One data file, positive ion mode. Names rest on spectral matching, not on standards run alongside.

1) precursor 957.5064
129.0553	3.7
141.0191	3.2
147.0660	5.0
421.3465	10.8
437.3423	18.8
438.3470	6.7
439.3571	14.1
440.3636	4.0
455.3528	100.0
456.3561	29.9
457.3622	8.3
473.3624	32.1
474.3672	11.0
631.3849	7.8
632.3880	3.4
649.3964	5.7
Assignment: Ion C48H77O19+, likely [M+H]+ of C48H76O19; structure open. Eluted at 5.1 min.
Peak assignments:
  m/z 649.3964 C36H57O10+
  m/z 631.3849 C36H55O9+
  m/z 473.3624 C30H49O4+
  m/z 455.3528 C30H47O3+
  m/z 439.3571 C30H47O2+
  m/z 437.3423 C30H45O2+
  m/z 421.3465 C30H45O+
  m/z 147.0660 C6H11O4+

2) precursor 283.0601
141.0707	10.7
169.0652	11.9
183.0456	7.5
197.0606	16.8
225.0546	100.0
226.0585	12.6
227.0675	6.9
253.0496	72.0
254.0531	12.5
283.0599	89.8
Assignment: Ion C16H11O5+, likely [M+H]+ of C16H10O5; structure open. Eluted at 5.2 min.
Chance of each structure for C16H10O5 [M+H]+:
  Pseudobaptigenin, O=c1c(-c2ccc3c(c2)OCO3)coc2cc(O)ccc12 21%
  Dehydromaackiain, Oc1ccc2c(c1)OCc1c-2oc2cc3c(cc12)OCO3 6%
  other 73%
Peak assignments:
  m/z 283.0599 C16H11O5+ (precursor)
  m/z 253.0496 C15H9O4+
  m/z 225.0546 C14H9O3+
  m/z 197.0606 C13H9O2+
  m/z 169.0652 C12H9O+

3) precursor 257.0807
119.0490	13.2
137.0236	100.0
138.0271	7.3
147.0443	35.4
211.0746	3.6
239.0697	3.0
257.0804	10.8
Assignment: [M+H]+, C15H12O4, O=C(C=Cc1ccc(O)cc1)c1ccc(O)cc1O, isoliquiritigenin [level 2] Ambiguous: Liquiritigenin (O=C1CC(c2ccc(O)cc2)Oc2cc(O)ccc21) fits too. Eluted at 5.2 min.
Peak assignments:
  m/z 257.0804 C15H13O4+ (precursor)
  m/z 147.0443 C9H7O2+
  m/z 137.0236 C7H5O3+
  m/z 119.0490 C8H7O+

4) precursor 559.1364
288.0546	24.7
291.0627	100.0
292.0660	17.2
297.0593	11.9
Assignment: Composition C32H24NaO8+; not identified further. Eluted at 5.3 min.
Peak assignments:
  m/z 291.0627 C16H12NaO4+

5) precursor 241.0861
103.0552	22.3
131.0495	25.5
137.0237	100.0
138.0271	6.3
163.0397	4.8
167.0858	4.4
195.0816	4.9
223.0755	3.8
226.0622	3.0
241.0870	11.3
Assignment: 7-Hydroxyflavanone, C15H12O3, [M+H]+, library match (level 2). SMILES O=C1CC(c2ccccc2)Oc2cc(O)ccc21 Ambiguous: 2',4'-Dihydroxychalcone (O=C(C=Cc1ccccc1)c1ccc(O)cc1O) fits too. Eluted at 5.4 min.
Peak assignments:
  m/z 241.0870 C15H13O3+ (precursor)
  m/z 223.0755 C15H11O2+
  m/z 195.0816 C14H11O+
  m/z 167.0858 C13H11+
  m/z 163.0397 C9H7O3+
  m/z 137.0237 C7H5O3+
  m/z 131.0495 C9H7O+
  m/z 103.0552 C8H7+

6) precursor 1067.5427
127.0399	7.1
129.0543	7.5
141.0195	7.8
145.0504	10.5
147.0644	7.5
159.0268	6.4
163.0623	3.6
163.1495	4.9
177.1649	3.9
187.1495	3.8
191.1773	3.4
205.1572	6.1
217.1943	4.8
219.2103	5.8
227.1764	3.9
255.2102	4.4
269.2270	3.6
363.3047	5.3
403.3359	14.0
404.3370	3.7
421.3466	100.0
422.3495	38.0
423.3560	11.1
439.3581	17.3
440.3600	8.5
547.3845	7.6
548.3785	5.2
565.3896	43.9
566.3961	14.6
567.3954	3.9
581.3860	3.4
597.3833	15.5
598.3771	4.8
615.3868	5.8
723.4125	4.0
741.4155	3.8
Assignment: Composition C54H83O21+; not identified further. Class: Prenol lipids. Eluted at 5.6 min.
Chance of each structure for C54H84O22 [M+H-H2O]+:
  CC1=C(O)C(=O)CC(OC2CC(C)(C)CC3C4=CCC5C6(C)CCC(OC7OC(C(=O)O)C(O)C(O)C7OC7OC(CO)C(O)C(O)C7OC7OC(CO)C(O)C(O)C7O)C(C)(CO)C6CCC5(C)C4(C)CCC23C)O1 30%
  other 70%
Peak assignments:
  m/z 439.3581 C30H47O2+
  m/z 421.3466 C30H45O+
  m/z 403.3359 C30H43+
  m/z 363.3047 C27H39+
  m/z 219.2103 C16H27+
  m/z 145.0504 C6H9O4+
  m/z 129.0543 C6H9O3+
  m/z 127.0399 C6H7O3+

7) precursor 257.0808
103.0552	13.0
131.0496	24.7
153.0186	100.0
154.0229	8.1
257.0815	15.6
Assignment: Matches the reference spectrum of Pinocembrin. Formula C15H12O4, ion [M+H]+, structure O=C1CC(c2ccccc2)Oc2cc(O)cc(O)c21. Eluted at 5.7 min.
Peak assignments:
  m/z 257.0815 C15H13O4+ (precursor)
  m/z 153.0186 C7H5O4+
  m/z 131.0496 C9H7O+
  m/z 103.0552 C8H7+

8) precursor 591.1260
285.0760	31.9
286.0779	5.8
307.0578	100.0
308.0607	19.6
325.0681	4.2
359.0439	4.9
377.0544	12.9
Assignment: Composition C32H24NaO10+; not identified further. Eluted at 5.9 min.
Peak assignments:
  m/z 325.0681 C16H14NaO6+
  m/z 307.0578 C16H12NaO5+
  m/z 285.0760 C16H13O5+

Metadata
Source given for the study: food metagenome
Mass spectrometer: maXis
Extract: ethanol-water
Method: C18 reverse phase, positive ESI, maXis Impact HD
Material: food
Data set: GFOP - Food - Plate1-26;28
Repository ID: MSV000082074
